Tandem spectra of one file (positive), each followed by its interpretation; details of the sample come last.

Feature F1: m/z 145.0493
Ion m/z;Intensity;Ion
55.0183;0.110;C3H3O+ (C3H6O3 lost)
57.0339;0.124;C3H5O+ (C3H4O3 lost)
61.0288;0.150;C2H5O2+ (C4H4O2 lost)
69.0338;0.418;C4H5O+ (C2H4O3 lost)
71.0494;0.048;C4H7O+ (C2H2O3 lost)
81.0336;0.118;C5H5O+ (CH2O2 + H2O lost)
84.9598;0.060;
85.0284;1.000;C4H5O2+ (C2H4O2 lost)
86.0601;0.150;
86.0965;0.082;
87.0441;0.353;C4H7O2+ (C2H2O2 lost)
97.0284;0.354;C5H5O2+ (CH4O2 lost)
99.0440;0.110;C5H7O2+ (CH2O2 lost)
104.0705;0.068;
109.0282;0.070;C6H5O2+ (2 H2O lost)
121.0162;0.056;
122.0190;0.048;
127.0388;0.069;C6H7O3+ (H2O lost)
Annotation: Composition C6H9O4+; not identified further. Estimated probability 1.00. RT 18 s.

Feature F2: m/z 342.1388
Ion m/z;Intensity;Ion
61.0289;0.048;C2H5O2+
69.0120;0.050;
69.0339;0.067;C4H5O+
79.0794;0.054;
85.0284;1.000;C4H5O2+
97.0285;0.355;C5H5O2+
99.0439;0.052;C5H7O2+
109.0284;0.062;C6H5O2+
127.0387;0.276;C6H7O3+
145.0496;0.619;C6H9O4+
162.0771;0.062;
198.9833;0.064;
290.9620;0.064;
Annotation: Likely formula C12H20O10 ([M+NH4]+, ion C12H24NO10+). Estimated probability 0.97. RT 20 s.
Candidates for C12H20O10 [M+NH4]+, with the chance of each: bis-fructose 2',1:2,1'-dianhydride, OCC1OC2(COC3(CO2)OC(CO)C(O)C3O)C(O)C1O: 11% | OCC1OC(O)C(O)C(O)C1OC1OC2COC(C2O)C1O: 10% | OCC1OC2OCC3(OCC(O)C(O)C3O)OC2C(O)C1O: 10% | OCC1OC2OC3C(OC(CO)C(O)C3O)OC2C(O)C1O: 10% | OCC1OC2OCC3(OC(CO)C(O)C3O)OC2C(O)C1O: 9% | none of these: 50%

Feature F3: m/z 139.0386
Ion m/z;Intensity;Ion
53.0390;0.012;C4H5+ (C3H2O3 lost)
55.0183;0.025;C3H3O+ (C4H4O2 lost)
56.9652;0.008;
65.0389;0.040;C5H5+ (C2H2O3 lost)
67.0181;0.014;C4H3O+ (C3H4O2 lost)
67.0545;0.059;C5H7+ (C2O3 lost)
68.9974;0.035;C3HO2+ (C4H6O lost)
74.0966;0.076;
80.9453;0.013;
83.0492;0.028;C5H7O+ (C2O2 lost)
93.0335;0.065;C6H5O+ (CH2O2 lost)
95.0491;0.019;C6H7O+ (CO2 lost)
97.0284;0.015;C5H5O2+ (C2H2O lost)
111.0440;0.114;C6H7O2+ (CO lost)
115.9699;0.012;
116.9657;0.080;
121.0283;0.014;C7H5O2+ (H2O lost)
139.0388;1.000;C7H7O3+ precursor
Annotation: Composition C7H7O3+; not identified further. Estimated probability 0.98. RT 91 s.
Candidates for C7H6O3 [M+H]+, with the chance of each: 3,6-dihydroxycyclohepta-2,4,6-trien-1-one, O=c1cc(O)ccc(O)c1: 18% | O=c1ccc(O)ccc1O (in silico): 5% | none of these: 77%

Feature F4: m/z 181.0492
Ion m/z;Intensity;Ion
55.0184;0.014;C3H3O+
65.0389;0.108;C5H5+
67.0543;0.024;C5H7+
79.0543;0.019;C6H7+
82.0412;0.031;
85.0284;0.109;C4H5O2+ (C5H4O2 lost)
95.0489;0.028;C6H7O+ (C3H2O3 lost)
97.0652;0.029;C6H9O+ (C3O3 lost)
110.0360;0.080;C6H6O2+•
111.0438;0.034;C6H7O2+ (C3H2O2 lost)
111.0808;0.014;
112.0970;0.014;
121.0645;0.027;
125.0595;0.039;C7H9O2+ (C2O2 lost)
135.0803;0.067;
142.0260;0.080;C6H6O4+•
171.0648;0.072;
181.0494;1.000;C9H9O4+ precursor
Annotation: Composition C9H9O4+; not identified further. Estimated probability 1.00. RT 107 s.

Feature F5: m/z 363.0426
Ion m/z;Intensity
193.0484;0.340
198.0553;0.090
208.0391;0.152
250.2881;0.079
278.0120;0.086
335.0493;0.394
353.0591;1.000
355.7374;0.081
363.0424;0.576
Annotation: No confident match or formula. RT 141 s.

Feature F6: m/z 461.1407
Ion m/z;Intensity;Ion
205.0468;0.436;C9H10NaO4+
234.0505;0.062;C10H11NaO5+•
264.0598;0.071;C11H13NaO6+•
265.0646;0.053;
266.0751;0.050;C11H15NaO6+•
431.1312;0.225;C20H24NaO9+ (CH2O lost)
450.0330;0.047;
461.1412;1.000;C21H26NaO10+ precursor
Annotation: Likely formula C21H26O10 ([M+Na]+, ion C21H26NaO10+). Estimated probability 0.97. RT 149 s.

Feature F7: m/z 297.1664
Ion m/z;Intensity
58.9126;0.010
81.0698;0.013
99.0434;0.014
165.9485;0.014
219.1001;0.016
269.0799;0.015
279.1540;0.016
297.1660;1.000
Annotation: Unassigned. RT 153 s.

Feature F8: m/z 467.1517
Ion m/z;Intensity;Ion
95.0103;0.036;C3H4NaO2+
96.0181;0.041;
113.0206;0.117;C3H6NaO3+
185.0417;0.058;C6H10NaO5+
201.0365;0.054;C6H10NaO6+
203.0517;0.036;C6H12NaO6+
230.0537;0.055;
259.0787;0.055;C9H16NaO7+
303.3477;0.027;
446.3376;0.036;
467.1531;1.000;C20H28NaO11+ precursor
Annotation: Likely formula C20H28O11 ([M+Na]+, ion C20H28NaO11+). Estimated probability 0.94. RT 164 s.
Candidates for C20H28O11 [M+Na]+, with the chance of each: COC(=O)C=Cc1ccc(OC(CO)COC2OC(CO)C(O)C(O)C2O)c(OC)c1 (in silico): 11% | none of these: 89%

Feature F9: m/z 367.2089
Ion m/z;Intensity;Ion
53.9773;0.008;
139.0745;0.008;C8H11O2+
211.0942;0.013;C9H16NaO4+
225.0731;0.010;C9H14NaO5+
235.0935;0.092;C11H16NaO4+
251.0892;0.087;C11H16NaO5+
267.1572;0.010;C13H24NaO4+
289.0086;0.009;
293.1355;0.012;C14H22NaO5+ (C4H10O lost)
296.3251;0.009;
307.1508;0.013;C15H24NaO5+ (C3H8O lost)
309.1318;0.016;
309.1662;0.013;C15H26NaO5+ (C3H6O lost)
349.1603;0.040;
349.2005;0.055;
367.2097;1.000;C18H32NaO6+ precursor
Annotation: Likely formula C18H32O6 ([M+Na]+, ion C18H32NaO6+). Estimated probability 0.94. RT 180 s.

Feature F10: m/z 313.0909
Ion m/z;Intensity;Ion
69.0338;0.078;C4H5O+
81.0335;0.133;C5H5O+
85.0283;0.046;C4H5O2+
97.0285;0.042;C5H5O2+
109.0284;0.074;C6H5O2+
125.0597;0.055;C7H9O2+
137.0597;0.052;C8H9O2+
151.0390;1.000;C8H7O3+
151.0753;0.124;C9H11O2+
169.0494;0.052;C8H9O4+
181.0495;0.276;C9H9O4+
189.0902;0.089;C12H13O2+
295.0814;0.096;C14H15O7+ (H2O lost)
Annotation: Composition C14H17O8+; not identified further. Estimated probability 0.98. RT 181 s.

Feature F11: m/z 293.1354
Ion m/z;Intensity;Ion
71.0494;0.150;C4H7O+
93.0699;0.104;C7H9+
105.0699;0.049;C8H9+
107.0854;0.048;C8H11+
109.1009;0.052;C8H13+
121.1008;0.051;C9H13+
123.0805;0.100;C8H11O+
125.0596;0.126;C7H9O2+
125.0960;0.109;C8H13O+
127.1119;0.049;C8H15O+
135.0804;0.054;C9H11O+
149.0958;0.048;C10H13O+
153.0912;0.052;C9H13O2+
163.1119;0.154;C11H15O+
207.1009;0.092;C12H15O3+ (C2H7NaO2 lost)
275.1645;0.095;
275.1982;0.078;
293.1358;1.000;C14H22NaO5+ precursor
Annotation: Composition C14H22NaO5+; not identified further. Another ion of the same compound would help confirm this. Estimated probability 0.95. RT 215 s.

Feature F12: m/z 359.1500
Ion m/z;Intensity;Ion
71.0495;0.089;C4H7O+
87.0439;0.081;C4H7O2+
97.1012;0.120;C7H13+
115.0387;0.091;C5H7O3+
121.0281;0.251;C7H5O2+
125.0596;0.117;C7H9O2+
125.0959;0.230;C8H13O+
189.1282;0.113;C13H17O+
240.0784;0.225;C15H12O3+•
253.0859;0.566;C16H13O3+
253.1224;0.098;C17H17O2+
254.0931;0.122;C16H14O3+•
299.1270;0.264;C18H19O4+ (C2H4O2 lost)
313.1073;0.261;C18H17O5+ (C2H6O lost)
313.1429;0.138;C19H21O4+ (CH2O2 lost)
327.1222;1.000;C19H19O5+ (CH4O lost)
328.1265;0.119;
359.1451;0.443;C20H23O6+ precursor
Annotation: Composition C20H23O6+; not identified further. Estimated probability 1.00. RT 226 s.

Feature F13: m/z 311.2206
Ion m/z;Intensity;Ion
67.0545;0.329;C5H7+
71.0858;0.371;C5H11+
81.0701;0.353;C6H9+
83.0857;0.322;C6H11+
93.0699;0.231;C7H9+
95.0491;0.256;C6H7O+
95.0854;0.321;C7H11+
97.1011;0.313;C7H13+
99.0802;0.316;C6H11O+
107.0853;0.238;C8H11+
109.1008;0.306;C8H13+
125.0959;0.365;C8H13O+
133.1011;0.229;C10H13+
139.1118;0.343;C9H15O+
163.1115;0.516;C11H15O+
275.1997;0.327;C18H27O2+ (2 H2O lost)
293.2106;1.000;C18H29O3+ (H2O lost)
311.2197;0.357;C18H31O4+ precursor
Annotation: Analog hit: FA 18:3;O | [M+H]+ | delta +15.9949 | +O. Likely C18H30O4, observed as [M+H]+. The scaffold is a hypothesis. RT 279 s.

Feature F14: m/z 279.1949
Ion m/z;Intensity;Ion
67.0546;0.220;C5H7+
71.0856;0.232;C5H11+
81.0700;0.409;C6H9+
93.0698;0.167;C7H9+
95.0491;0.374;C6H7O+
95.0856;0.331;C7H11+
99.0804;0.270;C6H11O+
107.0854;0.182;C8H11+
109.1012;0.239;C8H13+
135.0804;0.170;C9H11O+
145.1009;0.145;C11H13+
151.1116;0.562;C10H15O+
163.1120;0.290;C11H15O+
167.1064;0.149;
204.0438;0.171;
223.1327;0.245;C13H19O3+ (C4H8 lost)
261.1849;0.286;C17H25O2+ (H2O lost)
279.1953;1.000;C17H27O3+ precursor
Annotation: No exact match. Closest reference: FA 18:3;O2 ([M+H-H2O]+ 293.2111), shifted by -14.0157 (-CH2). Ion formula C17H27O3+. The link is tentative. RT 302 s.

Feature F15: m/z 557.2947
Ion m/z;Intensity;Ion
55.0548;0.486;C4H7+
67.0545;0.120;C5H7+
69.0702;0.327;C5H9+
83.0857;1.000;C6H11+
97.1011;0.959;C7H13+
107.0855;0.159;C8H11+
111.0802;0.407;C7H11O+
125.0959;0.865;C8H13O+
135.0806;0.115;C9H11O+
139.0753;0.129;C8H11O2+
143.0704;0.266;C7H11O3+
153.0911;0.248;C9H13O2+
171.1014;0.151;C9H15O3+
175.0964;0.598;C8H15O4+
189.1113;0.533;C9H17O4+
213.1118;0.379;C11H17O4+
227.1281;0.416;C12H19O4+
231.1226;0.136;C11H19O5+
Annotation: Composition C28H45O11+; not identified further. Estimated probability 0.95. RT 312 s.

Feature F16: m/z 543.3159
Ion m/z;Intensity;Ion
55.0547;0.359;C4H7+
69.0702;0.149;C5H9+
83.0856;0.804;C6H11+
93.0700;0.131;C7H9+
97.1011;0.808;C7H13+
107.0857;0.186;C8H11+
111.0803;0.389;C7H11O+
125.0960;1.000;C8H13O+
129.0908;0.181;C7H13O2+
139.0748;0.179;C8H11O2+
153.0912;0.163;C9H13O2+
157.0859;0.162;C8H13O3+
171.1012;0.168;C9H15O3+
175.0962;0.464;C8H15O4+
189.1120;0.782;C9H17O4+
227.1278;0.256;C12H19O4+
355.2122;0.153;C19H31O6+
543.3177;0.141;C28H47O10+ precursor
Annotation: Best ion formula, uncertain: C28H47O10+. Estimated probability 0.88. RT 316 s.

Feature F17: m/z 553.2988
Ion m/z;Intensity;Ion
55.0547;0.156;C4H7+
67.0545;0.096;C5H7+
79.0544;0.096;C6H7+
83.0856;0.375;C6H11+
97.1011;0.331;C7H13+
107.0854;0.120;C8H11+
111.0804;0.165;C7H11O+
125.0960;0.480;C8H13O+
139.0752;0.616;C8H11O2+
153.0909;1.000;C9H13O2+
157.0860;0.090;C8H13O3+
171.1016;0.097;C9H15O3+
175.0962;0.162;C8H15O4+
189.1121;0.341;C9H17O4+
213.1119;0.117;C11H17O4+
227.1276;0.354;C12H19O4+
365.1947;0.168;C20H29O6+
379.2106;0.110;C21H31O6+
Annotation: Best ion formula, uncertain: C29H45O10+. Another ion of the same compound would help confirm this. Estimated probability 0.66. RT 323 s.

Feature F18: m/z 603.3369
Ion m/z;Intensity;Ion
55.0547;0.125;C4H7+
67.0545;0.102;C5H7+
79.0541;0.057;C6H7+
81.0700;0.037;
83.0857;0.160;C6H11+
97.1010;0.590;C7H13+
107.0854;0.192;C8H11+
125.0960;0.840;C8H13O+
135.0804;0.077;C9H11O+
153.0910;0.305;C9H13O2+
171.1012;0.180;C9H15O3+
189.1119;0.663;C9H17O4+
227.1277;1.000;C12H19O4+
228.1308;0.037;
245.1382;0.106;C12H21O5+
379.2106;0.078;C21H31O6+
397.2222;0.368;C21H33O7+
415.2324;0.454;C21H35O8+
Annotation: Composition C30H51O12+; not identified further. Estimated probability 0.97. RT 335 s.

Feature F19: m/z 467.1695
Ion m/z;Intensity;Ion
95.0852;0.063;C7H11+
121.0998;0.073;
131.0490;0.074;C9H7O+
143.0854;0.227;C11H11+
171.0803;0.290;C12H11O+
174.0670;0.084;
175.0753;0.143;C11H11O2+
188.0820;0.078;
201.0904;0.323;C13H13O2+
203.1066;1.000;C13H15O2+
207.0651;0.606;C11H11O4+
219.1010;0.495;C13H15O3+
247.0595;0.090;C13H11O5+
253.2555;0.064;
318.3872;0.066;
345.8083;0.077;
382.3081;0.065;
463.0216;0.062;
Annotation: C26H27O8+ fits the precursor and fragments; [M+H]+ of C26H26O8. Structure not assigned. RT 338 s.

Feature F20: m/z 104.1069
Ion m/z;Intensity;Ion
53.0391;0.007;
58.0655;0.033;C3H8N+ dimethyliminium
60.0812;0.216;C3H10N+ protonated trimethylamine
62.9295;0.027;
79.0541;0.028;
95.0491;0.014;
97.0076;0.018;
104.1069;1.000;C5H14NO+ precursor
Annotation: Best structure, with high confidence: Choline, C[N+](C)(C)CCO (C5H14NO, [M]+). Estimated probability 0.92. RT 371 s.
Candidates for C5H14NO [M]+, with the chance of each: Choline, C[N+](C)(C)CCO: 92% | none of these: 8%

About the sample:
Source: Homo sapiens
MS platform: Q Exactive
Study design: Human stool metabolomics from healthy adults sampled at baseline and during sleep restriction or sleep loss. Samples were collected at two visits, with repeated injections of each sample. Blanks, wash runs and a standard mix serve as controls.
Preparation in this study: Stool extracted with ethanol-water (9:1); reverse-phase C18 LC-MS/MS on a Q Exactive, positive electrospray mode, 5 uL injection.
Time: visit 1
Material: stool
Method: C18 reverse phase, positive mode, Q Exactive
Treatment: sleep restriction/sleep loss
Extract: ethanol-water (9:1)
Dataset: ONR Primary - Stool
Tags: metabolomics, GNPS, Humans, Sleep
MassIVE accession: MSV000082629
